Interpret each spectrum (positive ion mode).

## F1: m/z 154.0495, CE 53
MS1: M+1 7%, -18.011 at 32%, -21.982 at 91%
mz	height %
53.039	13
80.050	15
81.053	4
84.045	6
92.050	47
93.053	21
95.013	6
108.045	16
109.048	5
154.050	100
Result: Likely formula C7H7NO3 ([M+H]+, ion C7H8NO3+). Class: Pyridines and derivatives. (p = 0.99). Retention time: 1.7 min.
Annotated peaks: 53.039 = C4H5+ | 80.050 = C5H6N+ (loss of C2H2O3) | 84.045 = C4H6NO+ (loss of C3H2O2) | 92.050 = C6H6N+ (loss of CH2O3) | 95.013 = C5H3O2+ (loss of C2H5NO) | 108.045 = C6H6NO+ (loss of CH2O2) | 154.050 = C7H8NO3+ (precursor)
Candidates for C7H7NO3 [M+H]+, with the chance of each: 1-methyl-4-oxopyridine-3-carboxylic acid, Cn1ccc(=O)c(C(=O)O)c1 0.24 | 4-Hydroxy-6-methylnicotinic acid, Cc1cc(=O)c(C(=O)O)c[nH]1 0.06 | none of these 0.70

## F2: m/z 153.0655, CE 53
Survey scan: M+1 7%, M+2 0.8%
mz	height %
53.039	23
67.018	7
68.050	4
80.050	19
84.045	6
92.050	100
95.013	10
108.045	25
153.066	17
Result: Level 2: C7H8N2O2 | [M+H]+ | Cn1ccc(=O)c(C(=N)O)c1. Belongs to Organoheterocyclic compounds / Pyridines and derivatives. Retention time: 1.7 min.
Annotated peaks: 53.039 = C4H5+ | 67.018 = C4H3O+ (loss of C3H6N2O) | 68.050 = C4H6N+ (loss of C3H3NO2) | 80.050 = C5H6N+ (loss of C2H3NO2) | 84.045 = C4H6NO+ (loss of C3H3NO) | 92.050 = C6H6N+ (loss of CH3NO2) | 95.013 = C5H3O2+ (loss of C2H6N2) | 108.045 = C6H6NO+ (loss of CH3NO) | 153.066 = C7H9N2O2+ (precursor)

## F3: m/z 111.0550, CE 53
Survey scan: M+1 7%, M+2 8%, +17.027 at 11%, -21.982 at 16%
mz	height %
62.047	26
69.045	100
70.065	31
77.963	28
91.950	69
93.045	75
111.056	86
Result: Likely formula C5H6N2O ([M+H]+, ion C5H7N2O+). (p = 0.93). Retention time: 1.7 min.
Annotated peaks: 69.045 = C3H5N2+ (loss of C2H2O) | 93.045 = C5H5N2+ (loss of H2O) | 111.056 = C5H7N2O+ (precursor)
Candidates for C5H6N2O [M+H]+, with the chance of each: 1-(1H-imidazol-5-yl)ethanone, CC(=O)c1cnc[nH]1 0.15 | none of these 0.85

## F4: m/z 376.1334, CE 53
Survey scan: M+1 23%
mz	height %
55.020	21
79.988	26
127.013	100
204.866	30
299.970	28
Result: No confident match or formula. Retention time: 2.2 min.

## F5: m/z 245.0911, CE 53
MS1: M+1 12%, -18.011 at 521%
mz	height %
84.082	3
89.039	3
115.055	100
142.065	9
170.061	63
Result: Likely formula C13H12N2O3 ([M+H]+, ion C13H13N2O3+). (p = 0.95). Retention time: 2.1 min.
Annotated peaks: 115.055 = C9H7+ | 142.065 = C10H8N+ | 170.061 = C11H8NO+ (loss of C2H5NO2)
Candidates for C13H12N2O3 [M+H]+, with the chance of each: 2-[3-(1H-indol-2-yl)prop-2-enoylamino]acetic acid, O=C(O)CNC(=O)C=Cc1cc2ccccc2[nH]1 0.21 | Indolyl-3-acryloylglycine, O=C(O)CNC(=O)C=Cc1c[nH]c2ccccc12 0.18 | none of these 0.61

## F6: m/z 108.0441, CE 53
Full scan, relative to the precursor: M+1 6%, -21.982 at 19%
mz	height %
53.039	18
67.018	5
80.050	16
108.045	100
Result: Ion formula C6H6NO+; adduct and structure open. Possibly formed in the source. (p = 1.00). Retention time: 1.8 min.
Annotated peaks: 53.039 = C4H5+ (loss of C2HNO) | 67.018 = C4H3O+ (loss of C2H3N) | 80.050 = C5H6N+ (loss of CO) | 108.045 = C6H6NO+ (precursor)

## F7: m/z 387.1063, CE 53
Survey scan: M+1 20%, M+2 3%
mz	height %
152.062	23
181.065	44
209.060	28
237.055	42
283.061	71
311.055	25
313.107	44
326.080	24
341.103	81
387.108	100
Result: Likely formula C20H18O8 ([M+H]+, ion C20H19O8+). (p = 0.90). Retention time: 1.5 min.
Annotated peaks: 152.062 = C12H8+• | 181.065 = C13H9O+ | 209.060 = C14H9O2+ | 237.055 = C15H9O3+ | 283.061 = C16H11O5+ | 313.107 = C18H17O5+ (loss of C2H2O3) | 326.080 = C18H14O6+• | 341.103 = C19H17O6+ (loss of CH2O2) | 387.108 = C20H19O8+ (precursor)

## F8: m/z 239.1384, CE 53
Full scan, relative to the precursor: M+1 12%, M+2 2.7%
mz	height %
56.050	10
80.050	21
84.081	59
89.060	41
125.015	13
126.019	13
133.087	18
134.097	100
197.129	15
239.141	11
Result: Ion formula C12H19N2O3+; adduct and structure open. Class: Carboxylic acids and derivatives. (p = 0.99). Retention time: 1.5 min.
Annotated peaks: 56.050 = C3H6N+ | 80.050 = C5H6N+ | 84.081 = C5H10N+ | 126.019 = C5H4NO3+ | 134.097 = C9H12N+ | 197.129 = C10H17N2O2+ (loss of C2H2O) | 239.141 = C12H19N2O3+ (precursor)

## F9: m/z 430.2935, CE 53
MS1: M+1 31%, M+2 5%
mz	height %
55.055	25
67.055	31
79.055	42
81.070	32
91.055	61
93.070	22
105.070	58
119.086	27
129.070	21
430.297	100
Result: Best ion formula, uncertain: C26H40NO4+. (p = 0.79). Retention time: 2.2 min.
Annotated peaks: 55.055 = C4H7+ | 67.055 = C5H7+ | 79.055 = C6H7+ | 81.070 = C6H9+ | 91.055 = C7H7+ | 93.070 = C7H9+ | 105.070 = C8H9+ | 119.086 = C9H11+ | 129.070 = C10H9+ | 430.297 = C26H40NO4+ (precursor)

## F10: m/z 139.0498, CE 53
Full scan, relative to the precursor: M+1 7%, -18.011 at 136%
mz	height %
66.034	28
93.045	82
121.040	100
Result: Likely formula C6H6N2O2 ([M+H]+, ion C6H7N2O2+). (p = 1.00). Retention time: 1.8 min.
Annotated peaks: 66.034 = C4H4N+ (loss of C2H3NO2) | 93.045 = C5H5N2+ (loss of CH2O2) | 121.040 = C6H5N2O+ (loss of H2O)
Candidates for C6H6N2O2 [M+H]+, with the chance of each: Urocanic acid, O=C(O)C=Cc1cnc[nH]1 0.35 | 2-aminonicotinic acid, Nc1ncccc1C(=O)O 0.09 | none of these 0.56

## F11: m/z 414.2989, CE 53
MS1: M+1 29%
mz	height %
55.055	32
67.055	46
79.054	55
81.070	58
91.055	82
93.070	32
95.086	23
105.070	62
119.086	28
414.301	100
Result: Ion formula C26H40NO3+; adduct and structure open. (p = 0.95). Retention time: 1.6 min.
Annotated peaks: 55.055 = C4H7+ | 67.055 = C5H7+ | 79.054 = C6H7+ | 81.070 = C6H9+ | 91.055 = C7H7+ | 93.070 = C7H9+ | 95.086 = C7H11+ | 105.070 = C8H9+ | 119.086 = C9H11+ | 414.301 = C26H40NO3+ (precursor)

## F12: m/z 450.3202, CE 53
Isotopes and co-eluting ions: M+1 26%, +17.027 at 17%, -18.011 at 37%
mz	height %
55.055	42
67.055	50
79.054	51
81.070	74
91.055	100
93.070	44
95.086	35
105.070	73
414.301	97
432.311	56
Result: Ion formula C26H44NO5+; adduct and structure open. (p = 1.00). Retention time: 1.6 min.
Annotated peaks: 55.055 = C4H7+ | 67.055 = C5H7+ | 79.054 = C6H7+ | 81.070 = C6H9+ | 91.055 = C7H7+ | 93.070 = C7H9+ | 95.086 = C7H11+ | 105.070 = C8H9+ | 414.301 = C26H40NO3+ (loss of 2 H2O) | 432.311 = C26H42NO4+ (loss of H2O)

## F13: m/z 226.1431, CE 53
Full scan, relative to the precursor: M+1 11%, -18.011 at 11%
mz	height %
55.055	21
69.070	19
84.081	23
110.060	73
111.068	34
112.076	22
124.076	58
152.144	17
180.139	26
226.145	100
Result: Likely formula C12H19NO3 ([M+H]+, ion C12H20NO3+). Class: Carboxylic acids and derivatives. (p = 0.88). Retention time: 1.5 min.
Annotated peaks: 55.055 = C4H7+ | 69.070 = C5H9+ | 84.081 = C5H10N+ | 110.060 = C6H8NO+ | 112.076 = C6H10NO+ | 124.076 = C7H10NO+ | 152.144 = C10H18N+ (loss of C2H2O3) | 180.139 = C11H18NO+ (loss of CH2O2) | 226.145 = C12H20NO3+ (precursor)
Candidates for C12H19NO3 [M+H]+, with the chance of each: C=CC12CCC(=O)N1C(C(C)(C)C)OC2O 0.10 | none of these 0.90

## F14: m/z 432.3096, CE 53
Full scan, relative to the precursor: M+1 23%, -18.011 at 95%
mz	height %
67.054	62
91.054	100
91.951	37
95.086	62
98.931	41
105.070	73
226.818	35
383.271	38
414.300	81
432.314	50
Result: Ion formula C26H42NO4+; adduct and structure open. (p = 0.96). Retention time: 1.7 min.
Annotated peaks: 67.054 = C5H7+ | 91.054 = C7H7+ | 95.086 = C7H11+ | 105.070 = C8H9+ | 432.314 = C26H42NO4+ (precursor)

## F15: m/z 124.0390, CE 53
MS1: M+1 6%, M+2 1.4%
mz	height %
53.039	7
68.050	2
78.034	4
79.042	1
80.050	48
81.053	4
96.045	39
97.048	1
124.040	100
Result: Level 2: nicotinic acid | C6H5NO2 | [M+H]+ | O=C(O)c1cccnc1 The isomer Isonicotinic acid (O=C(O)c1ccncc1) fits about as well. Class: Organoheterocyclic compounds > Pyridines and derivatives. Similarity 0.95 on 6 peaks. Retention time: 1.5 min.
Annotated peaks: 53.039 = C4H5+ (loss of C2HNO2) | 68.050 = C4H6N+ (loss of C2O2) | 78.034 = C5H4N+ (loss of CH2O2) | 80.050 = C5H6N+ (loss of CO2) | 96.045 = C5H6NO+ (loss of CO) | 124.040 = C6H6NO2+ (precursor)

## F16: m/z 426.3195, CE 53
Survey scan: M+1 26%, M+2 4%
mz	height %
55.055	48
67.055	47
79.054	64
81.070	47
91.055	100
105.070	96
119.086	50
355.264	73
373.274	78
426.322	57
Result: Level 3: C24H40O5 | [M+NH4]+ | cholic acid or isomer | CC(CCC(=O)O)C1CCC2C3C(O)CC4CC(O)CCC4(C)C3CC(O)C12C. Class: Lipids and lipid-like molecules > Steroids and steroid derivatives. Retention time: 1.6 min.
Annotated peaks: 55.055 = C4H7+ | 67.055 = C5H7+ | 79.054 = C6H7+ | 81.070 = C6H9+ | 91.055 = C7H7+ | 105.070 = C8H9+ | 119.086 = C9H11+ | 355.264 = C24H35O2+ (loss of H9NO3) | 373.274 = C24H37O3+ (loss of 2 H2O + NH3) | 426.322 = C24H44NO5+ (precursor)

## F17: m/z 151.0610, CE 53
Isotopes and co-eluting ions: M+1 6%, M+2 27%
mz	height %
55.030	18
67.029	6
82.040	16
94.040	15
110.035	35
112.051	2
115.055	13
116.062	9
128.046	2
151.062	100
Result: Ion formula C6H7N4O+; adduct and structure open. (p = 1.00). Retention time: 2.1 min.
Annotated peaks: 55.030 = C2H3N2+ (loss of C4H4N2O) | 67.029 = C3H3N2+ (loss of C3H4N2O) | 82.040 = C3H4N3+ (loss of C3H3NO) | 94.040 = C4H4N3+ (loss of C2H3NO) | 110.035 = C4H4N3O+ (loss of C2H3N) | 112.051 = C4H6N3O+ (loss of C2HN) | 151.062 = C6H7N4O+ (precursor)

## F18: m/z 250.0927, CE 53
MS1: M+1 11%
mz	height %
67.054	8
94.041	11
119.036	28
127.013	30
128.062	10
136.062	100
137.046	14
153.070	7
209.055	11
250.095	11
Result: Likely formula C10H11N5O3 ([M+H]+, ion C10H12N5O3+). Class: Imidazopyrimidines. (p = 0.95). Retention time: 2.4 min.
Annotated peaks: 67.054 = C5H7+ | 94.041 = C4H4N3+ | 119.036 = C5H3N4+ | 136.062 = C5H6N5+ | 137.046 = C5H5N4O+ | 209.055 = C7H7N5O3+• | 250.095 = C10H12N5O3+ (precursor)
Candidates for C10H11N5O3 [M+H]+, with the chance of each: Nc1ncnc2c1ncn2C1C=C(O)C(CO)O1 (in silico) 0.13 | Nc1ncnc2c1ncn2C1OC(CO)C=C1O 0.11 | Nc1ncnc2c1ncn2C1OC(CO)C2OC21 0.07 | none of these 0.69

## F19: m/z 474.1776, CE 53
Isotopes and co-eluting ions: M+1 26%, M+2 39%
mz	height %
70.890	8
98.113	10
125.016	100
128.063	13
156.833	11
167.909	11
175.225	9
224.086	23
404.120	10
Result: No confident match or formula. Retention time: 2.2 min.

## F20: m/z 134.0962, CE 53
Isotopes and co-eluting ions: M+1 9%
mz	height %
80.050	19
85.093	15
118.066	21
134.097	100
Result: Ion formula C9H12N+; adduct and structure open. Possibly formed in the source. (p = 0.98). Retention time: 1.5 min.
Annotated peaks: 80.050 = C5H6N+ (loss of C4H6) | 118.066 = C8H8N+ (loss of CH4) | 134.097 = C9H12N+ (precursor)

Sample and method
Organism or sample type: Rattus norvegicus
MS platform: Thermo Q Exactive Orbitrap
Material: serum
Treatment: fluoxetine
Dose: 15 mg/kg/day
Time: 3 weeks treatment
Health: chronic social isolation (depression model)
Sample metadata: group: Chronic social isolation
Study: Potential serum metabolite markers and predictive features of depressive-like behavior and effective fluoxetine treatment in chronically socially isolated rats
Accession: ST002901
